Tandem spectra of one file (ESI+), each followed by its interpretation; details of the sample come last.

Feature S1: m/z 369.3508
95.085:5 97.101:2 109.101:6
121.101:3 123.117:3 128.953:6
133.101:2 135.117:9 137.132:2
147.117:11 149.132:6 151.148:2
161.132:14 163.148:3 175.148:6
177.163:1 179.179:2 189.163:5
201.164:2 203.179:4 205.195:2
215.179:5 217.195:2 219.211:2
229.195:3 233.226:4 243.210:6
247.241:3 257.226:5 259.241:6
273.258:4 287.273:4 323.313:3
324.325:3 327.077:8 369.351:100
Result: Main product ions: 161.132 C12H17+, 147.117 C11H15+, 135.117 C10H15+. Ion formula C27H45+; adduct and structure open. Likely class: Steroids and steroid derivatives. Estimated probability 1.00. It comes off at 12.3 min.

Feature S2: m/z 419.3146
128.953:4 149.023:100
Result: Ion formula C26H43O4+; adduct and structure open. Likely class: Benzene and substituted derivatives. Estimated probability 0.91. It comes off at 15.0 min.
Structure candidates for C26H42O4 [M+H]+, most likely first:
Diisononyl phthalate, CC(C)CCCCCCOC(=O)c1ccccc1C(=O)OCCCCCCC(C)C 0.11
Octyl decyl phthalate, CCCCCCCCCCOC(=O)c1ccccc1C(=O)OCCCCCCCC 0.04
Di(2-nonyl) phthalate, CCCCCCCC(C)OC(=O)c1ccccc1C(=O)OC(C)CCCCCCC 0.03
Dinonyl phthalate, CCCCCCCCCOC(=O)c1ccccc1C(=O)OCCCCCCCCC 0.03
something else 0.79

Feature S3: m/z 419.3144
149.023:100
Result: Ion formula C26H43O4+; adduct and structure open. Estimated probability 0.95. It comes off at 17.3 min.
Structure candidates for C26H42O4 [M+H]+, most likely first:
Diisononyl phthalate, CC(C)CCCCCCOC(=O)c1ccccc1C(=O)OCCCCCCC(C)C 0.15
Octyl decyl phthalate, CCCCCCCCCCOC(=O)c1ccccc1C(=O)OCCCCCCCC 0.05
Dinonyl phthalate, CCCCCCCCCOC(=O)c1ccccc1C(=O)OCCCCCCCCC 0.03
something else 0.77

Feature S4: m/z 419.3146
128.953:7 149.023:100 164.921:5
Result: Ion formula C26H43O4+; adduct and structure open. Likely class: Benzene and substituted derivatives. Estimated probability 0.95. It comes off at 20.2 min.
Structure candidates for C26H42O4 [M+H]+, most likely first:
Diisononyl phthalate, CC(C)CCCCCCOC(=O)c1ccccc1C(=O)OCCCCCCC(C)C 0.14
Octyl decyl phthalate, CCCCCCCCCCOC(=O)c1ccccc1C(=O)OCCCCCCCC 0.04
Di(2-nonyl) phthalate, CCCCCCCC(C)OC(=O)c1ccccc1C(=O)OC(C)CCCCCCC 0.03
something else 0.79

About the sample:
Instrument: LTQ Velos ETD
Run type: blank
Method: LC-MS/MS lipidomics, positive mode
Data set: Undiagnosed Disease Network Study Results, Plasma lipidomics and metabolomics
